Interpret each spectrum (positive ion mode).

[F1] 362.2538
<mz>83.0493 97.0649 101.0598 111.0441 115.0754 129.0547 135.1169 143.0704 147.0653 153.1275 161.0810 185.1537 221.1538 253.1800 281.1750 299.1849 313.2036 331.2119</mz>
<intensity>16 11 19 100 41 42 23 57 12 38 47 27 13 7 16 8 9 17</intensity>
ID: Composition C18H36NO6+; not identified further. Class: Fatty Acyls. Estimated probability 1.00. Eluted at 619 s.
Peak formulas, by exact mass: 83.0493: C5H7O+ | 97.0649: C6H9O+ | 101.0598: C5H9O2+ | 111.0441: C6H7O2+ | 115.0754: C6H11O2+ | 129.0547: C6H9O3+ | 135.1169: C10H15+ | 143.0704: C7H11O3+ | 147.0653: C6H11O4+ | 153.1275: C10H17O+ | 161.0810: C7H13O4+ | 185.1537: C11H21O2+ | 253.1800: C15H25O3+ | 281.1750: C16H25O4+ loss of C2H11NO2 | 299.1849: C16H27O5+ loss of C2H9NO | 331.2119: C17H31O6+ loss of CH5N

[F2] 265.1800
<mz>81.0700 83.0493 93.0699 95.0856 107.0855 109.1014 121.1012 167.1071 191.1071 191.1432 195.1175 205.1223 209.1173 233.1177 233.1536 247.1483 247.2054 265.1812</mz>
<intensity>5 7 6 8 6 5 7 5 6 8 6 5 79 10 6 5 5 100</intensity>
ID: Composition C16H25O3+; not identified further. Estimated probability 1.00. Eluted at 622 s.
Peak formulas, by exact mass: 81.0700: C6H9+ | 83.0493: C5H7O+ | 93.0699: C7H9+ | 95.0856: C7H11+ | 107.0855: C8H11+ | 109.1014: C8H13+ | 121.1012: C9H13+ | 167.1071: C10H15O2+ loss of C6H10O | 191.1071: C12H15O2+ loss of C4H10O | 191.1432: C13H19O+ loss of C3H6O2 | 195.1175: C15H15+ loss of CH10O3 | 205.1223: C13H17O2+ loss of C3H8O | 209.1173: C12H17O3+ loss of C4H8 | 233.1536: C15H21O2+ loss of CH4O | 265.1812: precursor

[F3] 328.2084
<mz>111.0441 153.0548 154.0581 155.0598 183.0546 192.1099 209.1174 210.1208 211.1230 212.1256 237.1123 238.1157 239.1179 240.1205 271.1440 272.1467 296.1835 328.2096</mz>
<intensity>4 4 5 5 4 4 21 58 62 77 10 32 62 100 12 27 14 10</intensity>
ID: Unknown. Eluted at 600 s.

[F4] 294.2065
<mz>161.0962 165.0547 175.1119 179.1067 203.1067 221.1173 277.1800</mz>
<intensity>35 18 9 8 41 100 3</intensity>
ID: Composition C17H28NO3+; not identified further. Class: Benzene and substituted derivatives. Estimated probability 1.00. Eluted at 621 s.
Peak formulas, by exact mass: 161.0962: C11H13O+ | 165.0547: C9H9O3+ | 175.1119: C12H15O+ | 179.1067: C11H15O2+ | 221.1173: C13H17O3+ loss of C4H11N

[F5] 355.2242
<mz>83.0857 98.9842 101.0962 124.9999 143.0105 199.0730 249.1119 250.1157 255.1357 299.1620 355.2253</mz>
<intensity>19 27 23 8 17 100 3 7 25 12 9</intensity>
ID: Ion C16H36O6P+, likely [M+H]+ of C16H35O6P; structure open. Class: Organic phosphoric acids and derivatives. Estimated probability 0.99. Eluted at 615 s.
Peak formulas, by exact mass: 83.0857: C6H11+ | 98.9842: H4O4P+ | 101.0962: C6H13O+ | 124.9999: C2H6O4P+ | 143.0105: C2H8O5P+ | 199.0730: C6H16O5P+ | 255.1357: C10H24O5P+ | 299.1620: C12H28O6P+ loss of C4H8 | 355.2253: precursor
Candidates for C16H35O6P [M+H]+, with the chance of each: CCCCOCCOP(=O)(OCCCC)OCCOCCCC (in silico) (0.22) | other (0.78)

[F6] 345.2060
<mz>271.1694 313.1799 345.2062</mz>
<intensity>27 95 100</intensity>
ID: Ion C21H29O4+, likely [M+H]+ of C21H28O4; structure open. Estimated probability 0.87. Eluted at 616 s.
Peak formulas, by exact mass: 271.1694: C18H23O2+ loss of C3H6O2 | 313.1799: C20H25O3+ loss of CH4O | 345.2062: precursor

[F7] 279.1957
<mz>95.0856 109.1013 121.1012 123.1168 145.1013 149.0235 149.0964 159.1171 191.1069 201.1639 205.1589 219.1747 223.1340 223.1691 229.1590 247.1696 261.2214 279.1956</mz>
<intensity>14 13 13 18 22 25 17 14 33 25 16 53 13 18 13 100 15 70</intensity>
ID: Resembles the [M+H]+ spectrum of Methyl jasmonate (CCC=CCC1C(=O)CCC1CC(=O)OC, m/z 225.1485); the precursor differs by +C4H6. That gives C17H26O3 ([M+H]+). The formula is firmer than the structure. Eluted at 620 s.
Peak formulas, by exact mass: 95.0856: C7H11+ | 109.1013: C8H13+ | 121.1012: C9H13+ | 123.1168: C9H15+ | 145.1013: C11H13+ | 149.0964: C10H13O+ | 159.1171: C12H15+ | 191.1069: C12H15O2+ loss of C5H12O | 201.1639: C15H21+ loss of C2H6O3 | 205.1589: C14H21O+ loss of C3H6O2 | 219.1747: C15H23O+ loss of C2H4O2 | 223.1340: C13H19O3+ loss of C4H8 | 229.1590: C16H21O+ loss of CH6O2 | 247.1696: C16H23O2+ loss of CH4O | 279.1956: precursor

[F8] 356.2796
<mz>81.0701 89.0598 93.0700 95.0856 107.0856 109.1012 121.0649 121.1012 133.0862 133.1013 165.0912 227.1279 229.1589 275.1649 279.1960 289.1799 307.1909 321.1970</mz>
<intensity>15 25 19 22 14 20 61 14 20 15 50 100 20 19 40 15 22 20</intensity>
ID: Ion C20H38NO4+, likely [M+NH4]+ of C20H34O4; structure open. Estimated probability 0.94. Eluted at 620 s.
Peak formulas, by exact mass: 81.0701: C6H9+ | 93.0700: C7H9+ | 95.0856: C7H11+ | 107.0856: C8H11+ | 109.1012: C8H13+ | 121.0649: C8H9O+ | 121.1012: C9H13+ | 133.1013: C10H13+ | 165.0912: C10H13O2+ | 227.1279: C12H19O4+ | 279.1960: C17H27O3+ loss of C3H11NO

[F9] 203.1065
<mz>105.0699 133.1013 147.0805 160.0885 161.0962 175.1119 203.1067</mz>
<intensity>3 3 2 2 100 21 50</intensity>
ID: Composition C13H15O2+; not identified further. Estimated probability 1.00. Eluted at 616 s.
Peak formulas, by exact mass: 161.0962: C11H13O+ loss of C2H2O | 175.1119: C12H15O+ loss of CO | 203.1067: precursor

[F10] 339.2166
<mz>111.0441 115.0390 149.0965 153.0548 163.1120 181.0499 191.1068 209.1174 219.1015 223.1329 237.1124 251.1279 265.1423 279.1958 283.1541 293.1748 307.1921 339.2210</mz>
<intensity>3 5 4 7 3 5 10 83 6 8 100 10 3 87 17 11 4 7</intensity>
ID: Ion C19H31O5+, likely [M+H]+ of C19H30O5; structure open. Estimated probability 0.92. Eluted at 615 s.
Peak formulas, by exact mass: 115.0390: C5H7O3+ | 149.0965: C10H13O+ | 153.0548: C8H9O3+ | 181.0499: C9H9O4+ | 191.1068: C12H15O2+ | 209.1174: C12H17O3+ | 223.1329: C13H19O3+ | 237.1124: C13H17O4+ | 251.1279: C14H19O4+ loss of C5H12O | 279.1958: C17H27O3+ loss of C2H4O2 | 283.1541: C15H23O5+ loss of C4H8 | 293.1748: C17H25O4+ loss of C2H6O

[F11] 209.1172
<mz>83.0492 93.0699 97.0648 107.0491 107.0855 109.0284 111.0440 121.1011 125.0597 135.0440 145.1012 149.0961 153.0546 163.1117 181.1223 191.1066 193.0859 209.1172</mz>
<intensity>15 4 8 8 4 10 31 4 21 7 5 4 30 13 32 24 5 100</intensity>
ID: Composition C12H17O3+; not identified further. Estimated probability 1.00. Eluted at 599 s.
Peak formulas, by exact mass: 83.0492: C5H7O+ | 93.0699: C7H9+ | 97.0648: C6H9O+ | 107.0491: C7H7O+ | 107.0855: C8H11+ | 109.0284: C6H5O2+ | 111.0440: C6H7O2+ loss of C6H10O | 121.1011: C9H13+ loss of C3H4O3 | 125.0597: C7H9O2+ loss of C5H8O | 135.0440: C8H7O2+ loss of C4H10O | 145.1012: C11H13+ loss of CH2O2 + H2O | 149.0961: C10H13O+ loss of C2H4O2 | 153.0546: C8H9O3+ loss of C4H8 | 163.1117: C11H15O+ loss of CH2O2 | 181.1223: C11H17O2+ loss of CO | 191.1066: C12H15O2+ loss of H2O | 193.0859: C11H13O3+ loss of CH4 | 209.1172: precursor

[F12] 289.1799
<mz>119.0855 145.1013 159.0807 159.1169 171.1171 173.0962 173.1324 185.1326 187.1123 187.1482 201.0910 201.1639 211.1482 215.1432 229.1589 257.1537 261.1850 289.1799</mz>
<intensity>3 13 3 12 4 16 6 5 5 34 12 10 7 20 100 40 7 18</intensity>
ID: Composition C18H25O3+; not identified further. Estimated probability 1.00. Eluted at 613 s.
Peak formulas, by exact mass: 145.1013: C11H13+ | 159.1169: C12H15+ | 171.1171: C13H15+ | 173.0962: C12H13O+ | 173.1324: C13H17+ | 185.1326: C14H17+ | 187.1123: C13H15O+ | 187.1482: C14H19+ | 201.0910: C13H13O2+ loss of C5H12O | 201.1639: C15H21+ loss of C3H4O3 | 211.1482: C16H19+ loss of C2H6O3 | 215.1432: C15H19O+ loss of C3H6O2 | 229.1589: C16H21O+ loss of C2H4O2 | 257.1537: C17H21O2+ loss of CH4O | 261.1850: C17H25O2+ loss of CO | 289.1799: precursor

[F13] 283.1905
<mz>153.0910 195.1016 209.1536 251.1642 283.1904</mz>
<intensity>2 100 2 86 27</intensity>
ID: Ion C16H27O4+, likely [M+H]+ of C16H26O4; structure open. Estimated probability 0.96. Eluted at 610 s.
Peak formulas, by exact mass: 195.1016: C11H15O3+ loss of C5H12O | 251.1642: C15H23O3+ loss of CH4O | 283.1904: precursor

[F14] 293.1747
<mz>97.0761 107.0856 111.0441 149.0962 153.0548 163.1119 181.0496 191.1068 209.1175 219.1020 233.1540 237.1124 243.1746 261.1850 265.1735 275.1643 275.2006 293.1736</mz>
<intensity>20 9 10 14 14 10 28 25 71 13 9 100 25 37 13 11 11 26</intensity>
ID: Composition C17H25O4+; not identified further. Estimated probability 0.99. Eluted at 603 s.
Peak formulas, by exact mass: 107.0856: C8H11+ | 111.0441: C6H7O2+ | 149.0962: C10H13O+ | 153.0548: C8H9O3+ | 163.1119: C11H15O+ | 181.0496: C9H9O4+ | 191.1068: C12H15O2+ | 209.1175: C12H17O3+ loss of C5H8O | 219.1020: C13H15O3+ loss of C4H10O | 233.1540: C15H21O2+ loss of C2H4O2 | 237.1124: C13H17O4+ loss of C4H8 | 275.1643: C17H23O3+ loss of H2O | 293.1736: precursor

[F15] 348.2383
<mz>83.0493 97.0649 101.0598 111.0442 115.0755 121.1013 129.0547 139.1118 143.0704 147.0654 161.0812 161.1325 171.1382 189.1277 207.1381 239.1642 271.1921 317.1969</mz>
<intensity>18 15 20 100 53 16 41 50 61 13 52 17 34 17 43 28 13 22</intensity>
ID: Ion C17H34NO6+, likely [M+NH4]+ of C17H30O6; structure open. Class: Fatty Acyls. Estimated probability 0.96. Eluted at 606 s.
Peak formulas, by exact mass: 83.0493: C5H7O+ | 97.0649: C6H9O+ | 101.0598: C5H9O2+ | 111.0442: C6H7O2+ | 115.0755: C6H11O2+ | 121.1013: C9H13+ | 129.0547: C6H9O3+ | 139.1118: C9H15O+ | 143.0704: C7H11O3+ | 147.0654: C6H11O4+ | 161.0812: C7H13O4+ | 161.1325: C12H17+ | 171.1382: C10H19O2+ | 189.1277: C13H17O+ | 239.1642: C14H23O3+ | 317.1969: C16H29O6+ loss of CH5N

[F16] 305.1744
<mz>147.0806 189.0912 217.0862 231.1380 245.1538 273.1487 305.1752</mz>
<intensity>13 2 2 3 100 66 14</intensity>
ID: Composition C18H25O4+; not identified further. Estimated probability 1.00. Eluted at 617 s.
Peak formulas, by exact mass: 147.0806: C10H11O+ | 245.1538: C16H21O2+ loss of C2H4O2 | 273.1487: C17H21O3+ loss of CH4O | 305.1752: precursor

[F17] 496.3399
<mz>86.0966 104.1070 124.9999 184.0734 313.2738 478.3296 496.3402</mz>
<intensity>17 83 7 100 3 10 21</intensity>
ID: Fragments are those of a lysophosphatidylcholine. Mass fits LPC 16:0, C24H50NO7P, as [M+H]+. The spectrum gives chain length, not branching or attachment site. Eluted at 603 s.
Peak formulas, by exact mass: 86.0966: C5H12N+ | 104.1070: C5H14NO+ | 124.9999: C2H6O4P+ | 184.0734: C5H15NO4P+ | 478.3296: C24H49NO6P+ loss of H2O | 496.3402: precursor

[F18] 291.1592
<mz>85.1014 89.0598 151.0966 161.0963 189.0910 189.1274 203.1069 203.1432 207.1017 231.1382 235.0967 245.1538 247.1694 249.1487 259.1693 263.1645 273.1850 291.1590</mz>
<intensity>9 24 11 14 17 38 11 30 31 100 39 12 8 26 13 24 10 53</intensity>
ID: Composition C17H23O4+; not identified further. Estimated probability 0.99. Eluted at 608 s.
Peak formulas, by exact mass: 85.1014: C6H13+ | 151.0966: C6H15O4+ | 161.0963: C11H13O+ | 189.0910: C12H13O2+ | 189.1274: C13H17O+ | 203.1069: C13H15O2+ loss of C4H8O2 | 203.1432: C14H19O+ loss of C3H4O3 | 207.1017: C12H15O3+ loss of C5H8O | 231.1382: C15H19O2+ loss of C2H4O2 | 235.0967: C13H15O4+ loss of C4H8 | 245.1538: C16H21O2+ loss of CH2O2 | 247.1694: C16H23O2+ loss of CO2 | 249.1487: C15H21O3+ loss of C2H2O | 263.1645: C16H23O3+ loss of CO | 291.1590: precursor

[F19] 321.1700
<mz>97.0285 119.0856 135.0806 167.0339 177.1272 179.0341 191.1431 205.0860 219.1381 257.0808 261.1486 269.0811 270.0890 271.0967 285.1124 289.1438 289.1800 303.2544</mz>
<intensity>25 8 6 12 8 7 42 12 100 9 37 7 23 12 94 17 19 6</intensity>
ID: Composition C18H25O5+; not identified further. Estimated probability 0.92. Eluted at 603 s.
Peak formulas, by exact mass: 97.0285: C5H5O2+ | 119.0856: C9H11+ | 135.0806: C9H11O+ | 167.0339: C8H7O4+ | 177.1272: C12H17O+ | 179.0341: C9H7O4+ | 191.1431: C13H19O+ | 205.0860: C12H13O3+ | 219.1381: C14H19O2+ | 261.1486: C16H21O3+ loss of C2H4O2 | 289.1438: C17H21O4+ loss of CH4O

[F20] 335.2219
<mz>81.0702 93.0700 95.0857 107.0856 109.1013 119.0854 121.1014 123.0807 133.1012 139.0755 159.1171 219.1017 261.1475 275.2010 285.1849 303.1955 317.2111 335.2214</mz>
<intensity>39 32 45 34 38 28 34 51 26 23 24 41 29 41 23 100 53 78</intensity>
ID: Composition C20H31O4+; not identified further. Estimated probability 1.00. Eluted at 623 s.
Peak formulas, by exact mass: 81.0702: C6H9+ | 93.0700: C7H9+ | 95.0857: C7H11+ | 107.0856: C8H11+ | 109.1013: C8H13+ | 119.0854: C9H11+ | 121.1014: C9H13+ | 123.0807: C8H11O+ | 133.1012: C10H13+ | 139.0755: C8H11O2+ | 159.1171: C12H15+ | 219.1017: C13H15O3+ | 275.2010: C18H27O2+ loss of C2H4O2 | 285.1849: C19H25O2+ loss of CH6O2 | 303.1955: C19H27O3+ loss of CH4O | 317.2111: C20H29O3+ loss of H2O | 335.2214: precursor

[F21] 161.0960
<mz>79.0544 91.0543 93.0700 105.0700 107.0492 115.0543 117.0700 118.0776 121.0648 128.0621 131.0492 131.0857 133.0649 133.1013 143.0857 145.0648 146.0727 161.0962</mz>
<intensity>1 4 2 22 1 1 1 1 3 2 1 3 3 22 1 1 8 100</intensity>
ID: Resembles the [M+H]+ spectrum of 4-Phenyl-3-buten-2-one (CC(=O)C=Cc1ccccc1, m/z 147.0804); the precursor differs by +CH2. Ion C11H13O+, neutral C11H12O. Likely change: one more CH2 (methylated form or homolog). The scaffold is a hypothesis. Eluted at 616 s.
Peak formulas, by exact mass: 79.0544: C6H7+ loss of C5H6O | 91.0543: C7H7+ loss of C4H6O | 93.0700: C7H9+ loss of C4H4O | 105.0700: C8H9+ loss of C3H4O | 107.0492: C7H7O+ loss of C4H6 | 115.0543: C9H7+ loss of C2H6O | 117.0700: C9H9+ loss of C2H4O | 121.0648: C8H9O+ loss of C3H4 | 131.0492: C9H7O+ loss of C2H6 | 131.0857: C10H11+ loss of CH2O | 133.1013: C10H13+ loss of CO | 143.0857: C11H11+ loss of H2O | 145.0648: C10H9O+ loss of CH4 | 146.0727: C10H10O+• | 161.0962: precursor

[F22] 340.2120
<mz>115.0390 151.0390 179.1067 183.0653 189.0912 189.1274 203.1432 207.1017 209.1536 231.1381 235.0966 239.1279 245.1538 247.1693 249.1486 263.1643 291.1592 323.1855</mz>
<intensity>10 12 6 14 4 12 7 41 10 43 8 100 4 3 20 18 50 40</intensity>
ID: Ion C18H30NO5+, likely [M+NH4]+ of C18H26O5; structure open. Estimated probability 0.99. Eluted at 607 s.
Peak formulas, by exact mass: 115.0390: C5H7O3+ | 151.0390: C8H7O3+ | 179.1067: C11H15O2+ | 183.0653: C9H11O4+ | 189.1274: C13H17O+ | 203.1432: C14H19O+ | 207.1017: C12H15O3+ | 209.1536: C13H21O2+ | 231.1381: C15H19O2+ | 239.1279: C13H19O4+ | 245.1538: C16H21O2+ loss of C2H9NO3 | 249.1486: C15H21O3+ loss of C3H9NO2 | 263.1643: C16H23O3+ loss of C2H7NO2 | 291.1592: C17H23O4+ loss of CH7NO | 323.1855: C18H27O5+ loss of NH3

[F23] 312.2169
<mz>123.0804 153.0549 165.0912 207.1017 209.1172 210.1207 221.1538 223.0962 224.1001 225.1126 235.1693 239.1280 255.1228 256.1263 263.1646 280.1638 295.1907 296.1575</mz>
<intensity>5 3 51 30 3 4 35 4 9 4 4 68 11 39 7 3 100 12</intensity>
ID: Composition C17H30NO4+; not identified further. Estimated probability 0.99. Eluted at 619 s.
Peak formulas, by exact mass: 123.0804: C8H11O+ | 165.0912: C10H13O2+ | 221.1538: C14H21O2+ loss of C3H9NO2 | 235.1693: C15H23O2+ loss of C2H7NO2 | 239.1280: C13H19O4+ loss of C4H11N | 263.1646: C16H23O3+ loss of CH7NO | 295.1907: C17H27O4+ loss of NH3

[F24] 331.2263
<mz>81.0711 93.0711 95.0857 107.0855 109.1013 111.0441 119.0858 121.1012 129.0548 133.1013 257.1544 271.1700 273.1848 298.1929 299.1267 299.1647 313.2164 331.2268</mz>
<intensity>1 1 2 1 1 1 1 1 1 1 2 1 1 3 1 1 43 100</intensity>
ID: Ion C21H31O3+, likely [M+H]+ of C21H30O3; structure open. Estimated probability 0.84. Eluted at 602 s.
Peak formulas, by exact mass: 257.1544: C17H21O2+ loss of C4H10O | 313.2164: C21H29O2+ loss of H2O | 331.2268: precursor
Candidates for C21H30O3 [M+H]+, with the chance of each: 11-Hydroxy-THC, CCCCCc1cc(O)c2c(c1)OC(C)(C)C1CCC(CO)=CC21 (0.12) | other (0.88)

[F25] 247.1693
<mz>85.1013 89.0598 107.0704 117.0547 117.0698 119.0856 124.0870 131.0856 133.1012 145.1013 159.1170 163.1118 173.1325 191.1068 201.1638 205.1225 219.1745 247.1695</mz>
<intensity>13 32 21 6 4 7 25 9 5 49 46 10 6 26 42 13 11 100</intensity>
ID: Composition C16H23O2+; not identified further. Estimated probability 1.00. Eluted at 614 s.
Peak formulas, by exact mass: 85.1013: C6H13+ | 117.0698: C9H9+ | 119.0856: C9H11+ | 131.0856: C10H11+ | 133.1012: C10H13+ | 145.1013: C11H13+ | 159.1170: C12H15+ loss of C4H8O2 | 163.1118: C11H15O+ loss of C5H8O | 173.1325: C13H17+ loss of C3H6O2 | 191.1068: C12H15O2+ loss of C4H8 | 201.1638: C15H21+ loss of CH2O2 | 205.1225: C13H17O2+ loss of C3H6 | 219.1745: C15H23O+ loss of CO | 247.1695: precursor

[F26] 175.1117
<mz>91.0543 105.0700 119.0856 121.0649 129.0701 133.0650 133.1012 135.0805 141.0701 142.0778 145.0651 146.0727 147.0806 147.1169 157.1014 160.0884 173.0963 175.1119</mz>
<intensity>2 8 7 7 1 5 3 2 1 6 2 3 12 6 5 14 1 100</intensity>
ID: Composition C12H15O+; not identified further. Estimated probability 1.00. Eluted at 617 s.
Peak formulas, by exact mass: 91.0543: C7H7+ loss of C5H8O | 105.0700: C8H9+ loss of C4H6O | 119.0856: C9H11+ loss of C3H4O | 121.0649: C8H9O+ loss of C4H6 | 129.0701: C10H9+ loss of C2H6O | 133.0650: C9H9O+ loss of C3H6 | 133.1012: C10H13+ loss of C2H2O | 135.0805: C9H11O+ loss of C3H4 | 141.0701: C11H9+ loss of CH6O | 142.0778: C11H10+• | 145.0651: C10H9O+ loss of C2H6 | 146.0727: C10H10O+• | 147.0806: C10H11O+ loss of C2H4 | 147.1169: C11H15+ loss of CO | 157.1014: C12H13+ loss of H2O | 160.0884: C11H12O+• | 175.1119: precursor

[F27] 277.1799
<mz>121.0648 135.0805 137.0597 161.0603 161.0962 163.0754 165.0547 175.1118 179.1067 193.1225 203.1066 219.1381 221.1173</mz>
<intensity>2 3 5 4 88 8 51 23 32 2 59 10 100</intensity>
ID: Composition C17H25O3+; not identified further. Estimated probability 1.00. Eluted at 616 s.
Peak formulas, by exact mass: 137.0597: C8H9O2+ | 161.0603: C10H9O2+ | 161.0962: C11H13O+ | 163.0754: C10H11O2+ | 165.0547: C9H9O3+ | 175.1118: C12H15O+ | 179.1067: C11H15O2+ loss of C6H10O | 203.1066: C13H15O2+ loss of C4H10O | 219.1381: C14H19O2+ loss of C3H6O | 221.1173: C13H17O3+ loss of C4H8

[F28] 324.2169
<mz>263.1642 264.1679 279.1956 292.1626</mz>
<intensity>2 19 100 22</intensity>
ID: Composition C18H30NO4+; not identified further. Estimated probability 0.99. Eluted at 604 s.
Peak formulas, by exact mass: 279.1956: C17H27O3+ loss of CH3NO

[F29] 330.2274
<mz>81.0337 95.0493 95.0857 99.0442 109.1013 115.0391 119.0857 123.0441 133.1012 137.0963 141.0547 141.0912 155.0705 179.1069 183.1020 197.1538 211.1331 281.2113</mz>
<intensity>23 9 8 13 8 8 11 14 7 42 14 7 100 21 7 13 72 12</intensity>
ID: Best ion formula, uncertain: C17H32NO5+. Estimated probability 0.78. Eluted at 609 s.
Peak formulas, by exact mass: 81.0337: C5H5O+ | 95.0493: C6H7O+ | 95.0857: C7H11+ | 99.0442: C5H7O2+ | 109.1013: C8H13+ | 115.0391: C5H7O3+ | 119.0857: C9H11+ | 123.0441: C7H7O2+ | 133.1012: C10H13+ | 137.0963: C9H13O+ | 141.0547: C7H9O3+ | 141.0912: C8H13O2+ | 155.0705: C8H11O3+ | 179.1069: C11H15O2+ | 183.1020: C10H15O3+ | 197.1538: C12H21O2+ | 211.1331: C12H19O3+

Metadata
Source given for the study: Ocean Environmental Samples
Acquired on: Q Exactive
Study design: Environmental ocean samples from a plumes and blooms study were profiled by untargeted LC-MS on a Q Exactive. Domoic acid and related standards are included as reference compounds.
Run details: method: Q Exactive LC-MS
Dataset: 220420 PlumesBlooms EnvMetabOrbi
